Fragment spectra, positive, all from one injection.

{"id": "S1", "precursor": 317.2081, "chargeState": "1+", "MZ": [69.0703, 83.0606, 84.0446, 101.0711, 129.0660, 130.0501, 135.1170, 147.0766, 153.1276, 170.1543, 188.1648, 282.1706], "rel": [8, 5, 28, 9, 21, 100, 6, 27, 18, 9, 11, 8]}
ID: C15H29N2O5+; most likely C15H28N2O5 as [M+H]+. No structure assigned. (p = 1.00). It comes off at 3.9 min.
Candidates for C15H28N2O5 [M+H]+, with the chance of each: 3-hydroxydecanoyl glutamine, CCCCCCCC(O)CC(=O)NC(CCC(N)=O)C(=O)O (in silico) 0.12; NC(=O)CCC(NC(=O)CCCCCCCCCO)C(=O)O (in silico) 0.03; other 0.85
Peaks: 69.0703: C5H9+; 83.0606: C4H7N2+; 84.0446: C4H6NO+; 101.0711: C4H9N2O+; 129.0660: C5H9N2O2+; 130.0501: C5H8NO3+; 135.1170: C10H15+; 147.0766: C5H11N2O3+; 153.1276: C10H17O+; 170.1543: C10H20NO+; 188.1648: C10H22NO2+; 282.1706: C15H24NO4+ loss of H2O + NH3

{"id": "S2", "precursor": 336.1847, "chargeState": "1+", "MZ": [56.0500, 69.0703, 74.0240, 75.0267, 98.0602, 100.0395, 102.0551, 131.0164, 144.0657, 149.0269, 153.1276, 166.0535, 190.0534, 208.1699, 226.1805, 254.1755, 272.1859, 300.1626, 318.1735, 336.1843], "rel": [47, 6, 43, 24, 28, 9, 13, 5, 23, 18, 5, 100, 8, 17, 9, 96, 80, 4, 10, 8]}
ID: C15H30NO5S+; most likely C15H29NO5S as [M+H]+. No structure assigned. Class: Carboxylic acids and derivatives. (p = 0.98). It comes off at 3.9 min.
Candidates for C15H29NO5S [M+H]+, with the chance of each: CCCCCCCC(O)CC(=O)NC(CCS(C)=O)C(=O)O (in silico) 0.21; other 0.79
Peaks: 56.0500: C3H6N+; 69.0703: C5H9+; 74.0240: C2H4NO2+; 75.0267: C3H7S+; 98.0602: C5H8NO+; 100.0395: C4H6NO2+; 102.0551: C4H8NO2+; 131.0164: C5H7O2S+; 144.0657: C6H10NO3+; 149.0269: C5H9O3S+; 153.1276: C10H17O+; 166.0535: C5H12NO3S+; 190.0534: C7H12NO3S+; 208.1699: C13H22NO+; 226.1805: C13H24NO2+; 254.1755: C14H24NO3+ loss of CH6O2S; 272.1859: C14H26NO4+ loss of CH4OS; 300.1626: C15H26NO3S+ loss of 2 H2O; 318.1735: C15H28NO4S+ loss of H2O; 336.1843: C15H30NO5S+ precursor

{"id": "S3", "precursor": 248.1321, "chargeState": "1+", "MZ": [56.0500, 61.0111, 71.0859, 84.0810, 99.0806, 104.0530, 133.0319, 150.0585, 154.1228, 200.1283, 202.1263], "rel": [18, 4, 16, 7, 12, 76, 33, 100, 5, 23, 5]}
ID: C11H21NO3S, seen as [M+H]+. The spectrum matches Met-C6:0, C(CSC)C(NC(=O)CCCCC)C(=O)O (MSI level 2). It comes off at 3.9 min.
Peaks: 56.0500: C3H6N+; 61.0111: C2H5S+; 71.0859: C5H11+; 84.0810: C5H10N+; 99.0806: C6H11O+; 104.0530: C4H10NS+; 133.0319: C5H9O2S+; 150.0585: C5H12NO2S+ loss of C6H10O; 154.1228: C9H16NO+ loss of C2H6O2S; 200.1283: C10H18NO3+ loss of CH4S; 202.1263: C10H20NOS+ loss of CH2O2

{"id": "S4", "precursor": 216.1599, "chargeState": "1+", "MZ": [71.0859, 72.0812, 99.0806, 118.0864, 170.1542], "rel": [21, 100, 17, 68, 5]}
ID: C11H22NO3+; most likely C11H21NO3 as [M+H]+. No structure assigned. Class: Carboxylic acids and derivatives. (p = 0.99). It comes off at 3.9 min.
Peaks: 71.0859: C5H11+; 72.0812: C4H10N+; 99.0806: C6H11O+; 118.0864: C5H12NO2+ loss of C6H10O; 170.1542: C10H20NO+ loss of CH2O2

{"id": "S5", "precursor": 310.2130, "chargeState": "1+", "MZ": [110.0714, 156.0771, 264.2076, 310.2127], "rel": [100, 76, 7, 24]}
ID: C16H27N3O3, seen as [M+H]+. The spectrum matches C10:0 N-Acyl Histidine, CCCCCCCCCC(=O)NC(Cc1c[nH]cn1)C(=O)O (MSI level 2). It comes off at 4.0 min.
Peaks: 110.0714: C5H8N3+ histidine immonium; 156.0771: C6H10N3O2+; 264.2076: C15H26N3O+ loss of CH2O2; 310.2127: C16H28N3O3+ precursor

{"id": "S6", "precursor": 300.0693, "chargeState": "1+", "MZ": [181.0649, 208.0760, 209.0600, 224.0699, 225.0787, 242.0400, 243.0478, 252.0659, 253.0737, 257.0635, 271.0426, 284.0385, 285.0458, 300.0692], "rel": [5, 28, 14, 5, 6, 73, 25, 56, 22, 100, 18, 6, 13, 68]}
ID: Composition C16H14NO3S+; not identified further. (p = 0.99). It comes off at 4.1 min.
Peaks: 181.0649: C13H9O+; 208.0760: C14H10NO+ loss of C2H4O2S; 209.0600: C14H9O2+ loss of C2H5NOS; 224.0699: C14H10NO2+ loss of C2H4OS; 242.0400: C14H10O2S+•; 243.0478: C14H11O2S+ loss of C2H3NO; 252.0659: C15H10NO3+ loss of CH4S; 253.0737: C15H11NO3+•; 257.0635: C15H13O2S+ loss of HNCO; 271.0426: C15H11O3S+ loss of CH3N; 284.0385: C15H10NO3S+ loss of CH4; 285.0458: C15H11NO3S+•; 300.0692: C16H14NO3S+ precursor

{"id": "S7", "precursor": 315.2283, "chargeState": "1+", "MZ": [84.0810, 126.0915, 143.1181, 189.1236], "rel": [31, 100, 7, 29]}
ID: C16H31N2O4+; most likely C16H30N2O4 as [M+H]+. No structure assigned. (p = 0.99). It comes off at 4.1 min.
Candidates for C16H30N2O4 [M+H]+, with the chance of each: CCCCCCCC(=O)NC(CCCCNC(C)=O)C(=O)O (in silico) 0.20; CCCCCCCC(=O)NCCCCC(NC(C)=O)C(=O)O (in silico) 0.04; other 0.76
Peaks: 84.0810: C5H10N+; 126.0915: C7H12NO+; 143.1181: C7H15N2O+; 189.1236: C8H17N2O3+

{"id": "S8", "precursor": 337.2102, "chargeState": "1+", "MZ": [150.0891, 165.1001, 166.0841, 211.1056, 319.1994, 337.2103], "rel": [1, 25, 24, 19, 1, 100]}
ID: C16H30N2NaO4+; most likely C16H30N2O4 as [M+Na]+. No structure assigned. Class: Carboxylic acids and derivatives. (p = 0.99). It comes off at 4.1 min.
Candidates for C16H30N2O4 [M+Na]+, with the chance of each: CCCCCCCC(=O)NC(CCCCNC(C)=O)C(=O)O (in silico) 0.21; other 0.79
Peaks: 150.0891: C7H13NNaO+; 165.1001: C7H14N2NaO+; 166.0841: C7H13NNaO2+; 211.1056: C8H16N2NaO3+; 319.1994: C16H28N2NaO3+ loss of H2O; 337.2103: C16H30N2NaO4+ precursor

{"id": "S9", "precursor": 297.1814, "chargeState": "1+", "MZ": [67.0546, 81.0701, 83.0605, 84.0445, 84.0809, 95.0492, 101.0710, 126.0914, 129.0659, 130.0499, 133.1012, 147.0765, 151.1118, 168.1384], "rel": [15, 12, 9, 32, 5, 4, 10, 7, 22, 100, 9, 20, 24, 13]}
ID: C15H25N2O4+; most likely C15H24N2O4 as [M+H]+. No structure assigned. Class: Carboxylic acids and derivatives. (p = 0.74). It comes off at 4.1 min.
Peaks: 67.0546: C5H7+; 81.0701: C6H9+; 83.0605: C4H7N2+; 84.0445: C4H6NO+; 84.0809: C5H10N+; 95.0492: C6H7O+; 101.0710: C4H9N2O+; 126.0914: C7H12NO+; 129.0659: C5H9N2O2+; 130.0499: C5H8NO3+; 133.1012: C10H13+; 147.0765: C5H11N2O3+; 151.1118: C10H15O+; 168.1384: C10H18NO+

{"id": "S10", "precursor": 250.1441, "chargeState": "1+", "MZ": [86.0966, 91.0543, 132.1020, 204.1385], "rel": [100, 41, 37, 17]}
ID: Composition C14H20NO3+; not identified further. (p = 1.00). It comes off at 4.1 min.
Peaks: 86.0966: C5H12N+; 91.0543: C7H7+; 132.1020: C6H14NO2+; 204.1385: C13H18NO+ loss of CH2O2

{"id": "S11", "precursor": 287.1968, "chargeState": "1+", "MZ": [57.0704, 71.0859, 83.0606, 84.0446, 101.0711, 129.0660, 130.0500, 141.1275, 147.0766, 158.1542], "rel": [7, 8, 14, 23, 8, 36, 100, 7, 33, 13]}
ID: C14H27N2O4+; most likely C14H26N2O4 as [M+H]+. No structure assigned. (p = 1.00). It comes off at 4.1 min.
Peaks: 57.0704: C4H9+; 71.0859: C5H11+; 83.0606: C4H7N2+; 84.0446: C4H6NO+; 101.0711: C4H9N2O+; 129.0660: C5H9N2O2+; 130.0500: C5H8NO3+; 141.1275: C9H17O+; 147.0766: C5H11N2O3+; 158.1542: C9H20NO+

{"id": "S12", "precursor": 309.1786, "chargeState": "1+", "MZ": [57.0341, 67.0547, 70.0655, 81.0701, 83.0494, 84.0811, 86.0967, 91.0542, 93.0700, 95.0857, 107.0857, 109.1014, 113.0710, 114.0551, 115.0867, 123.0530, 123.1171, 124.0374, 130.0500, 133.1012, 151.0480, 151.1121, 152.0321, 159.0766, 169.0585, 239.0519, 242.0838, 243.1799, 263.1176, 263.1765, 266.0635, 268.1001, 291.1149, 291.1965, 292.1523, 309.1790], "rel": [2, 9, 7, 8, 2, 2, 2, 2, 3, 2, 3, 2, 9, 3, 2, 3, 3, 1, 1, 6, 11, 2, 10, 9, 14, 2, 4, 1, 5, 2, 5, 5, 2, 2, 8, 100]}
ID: C14H26N2NaO4+; most likely C14H26N2O4 as [M+Na]+. No structure assigned. Class: Carboxylic acids and derivatives. (p = 0.98). It comes off at 4.2 min.
Candidates for C14H26N2O4 [M+Na]+, with the chance of each: 5-amino-2-(nonanoylamino)-5-oxopentanoic acid, CCCCCCCCC(=O)NC(CCC(N)=O)C(=O)O (in silico) 0.11; CC(C)CCCCCC(=O)NC(CCC(N)=O)C(=O)O (in silico) 0.04; other 0.85
Peaks: 57.0341: C3H5O+; 67.0547: C5H7+; 70.0655: C4H8N+; 81.0701: C6H9+; 83.0494: C5H7O+; 84.0811: C5H10N+; 86.0967: C5H12N+; 91.0542: C7H7+; 93.0700: C7H9+; 95.0857: C7H11+; 107.0857: C8H11+; 109.1014: C8H13+; 113.0710: C5H9N2O+; 114.0551: C5H8NO2+; 115.0867: C5H11N2O+; 123.0530: C4H8N2NaO+; 123.1171: C9H15+; 124.0374: C4H7NNaO2+; 130.0500: C5H8NO3+; 133.1012: C10H13+; 151.0480: C5H8N2NaO2+; 151.1121: C10H15O+; 152.0321: C5H7NNaO3+; 159.0766: C6H11N2O3+; 169.0585: C5H10N2NaO3+; 292.1523: C14H23NNaO4+ loss of NH3; 309.1790: C14H26N2NaO4+ precursor

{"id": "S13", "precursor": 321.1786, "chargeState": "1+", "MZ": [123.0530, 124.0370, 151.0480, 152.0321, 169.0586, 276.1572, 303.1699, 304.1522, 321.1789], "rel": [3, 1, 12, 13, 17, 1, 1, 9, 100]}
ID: C15H26N2NaO4+; most likely C15H26N2O4 as [M+Na]+. No structure assigned. (p = 0.99). It comes off at 4.2 min.
Peaks: 123.0530: C4H8N2NaO+; 124.0370: C4H7NNaO2+; 151.0480: C5H8N2NaO2+; 152.0321: C5H7NNaO3+; 169.0586: C5H10N2NaO3+; 276.1572: C14H23NNaO3+ loss of CH3NO; 304.1522: C15H23NNaO4+ loss of NH3; 321.1789: C15H26N2NaO4+ precursor

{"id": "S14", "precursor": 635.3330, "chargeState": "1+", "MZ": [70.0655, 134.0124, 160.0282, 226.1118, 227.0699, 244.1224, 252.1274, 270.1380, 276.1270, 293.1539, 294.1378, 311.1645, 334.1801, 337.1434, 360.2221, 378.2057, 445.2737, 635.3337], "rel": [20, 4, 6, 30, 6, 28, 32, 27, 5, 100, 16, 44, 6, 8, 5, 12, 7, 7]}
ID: Unassigned. It comes off at 4.2 min.

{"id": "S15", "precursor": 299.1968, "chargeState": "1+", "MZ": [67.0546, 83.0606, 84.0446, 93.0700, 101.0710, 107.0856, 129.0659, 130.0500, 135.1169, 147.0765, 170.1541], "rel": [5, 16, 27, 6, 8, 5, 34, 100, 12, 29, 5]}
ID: Composition C15H27N2O4+; not identified further. Class: Carboxylic acids and derivatives. (p = 1.00). It comes off at 4.2 min.
Peaks: 67.0546: C5H7+; 83.0606: C4H7N2+; 84.0446: C4H6NO+; 93.0700: C7H9+; 101.0710: C4H9N2O+; 107.0856: C8H11+; 129.0659: C5H9N2O2+; 130.0500: C5H8NO3+; 135.1169: C10H15+; 147.0765: C5H11N2O3+; 170.1541: C10H20NO+

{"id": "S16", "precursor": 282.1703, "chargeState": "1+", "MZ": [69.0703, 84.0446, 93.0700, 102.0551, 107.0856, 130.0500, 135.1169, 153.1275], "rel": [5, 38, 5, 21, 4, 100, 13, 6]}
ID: Composition C15H24NO4+; not identified further. (p = 1.00). It comes off at 4.2 min.
Peaks: 69.0703: C5H9+; 84.0446: C4H6NO+; 93.0700: C7H9+; 102.0551: C4H8NO2+; 107.0856: C8H11+; 130.0500: C5H8NO3+; 135.1169: C10H15+; 153.1275: C10H17O+

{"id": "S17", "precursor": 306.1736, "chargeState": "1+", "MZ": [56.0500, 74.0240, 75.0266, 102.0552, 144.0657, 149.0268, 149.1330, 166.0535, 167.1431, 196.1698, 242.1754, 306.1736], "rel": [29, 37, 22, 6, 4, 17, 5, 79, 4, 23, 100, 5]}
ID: C14H28NO4S+; most likely C14H27NO4S as [M+H]+. No structure assigned. (p = 0.98). It comes off at 4.2 min.
Candidates for C14H27NO4S [M+H]+, with the chance of each: CCCCCCCCC(=O)NC(CCS(C)=O)C(=O)O (in silico) 0.17; other 0.83
Peaks: 56.0500: C3H6N+; 74.0240: C2H4NO2+; 75.0266: C3H7S+; 102.0552: C4H8NO2+; 144.0657: C6H10NO3+; 149.0268: C5H9O3S+; 149.1330: C11H17+; 166.0535: C5H12NO3S+; 167.1431: C11H19O+; 196.1698: C12H22NO+; 242.1754: C13H24NO3+ loss of CH4OS; 306.1736: C14H28NO4S+ precursor

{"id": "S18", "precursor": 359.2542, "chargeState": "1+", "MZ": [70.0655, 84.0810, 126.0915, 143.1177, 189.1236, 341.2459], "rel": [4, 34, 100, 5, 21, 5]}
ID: Tentative composition C18H35N2O5+. (p = 0.64). It comes off at 4.2 min.
Peaks: 70.0655: C4H8N+; 84.0810: C5H10N+; 126.0915: C7H12NO+; 143.1177: C7H15N2O+; 189.1236: C8H17N2O3+

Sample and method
Organism listed for the study: Bacteria
Instrument: Q Exactive
Run details: strain: JB182
Data set: Cheese culture extracts 20190516
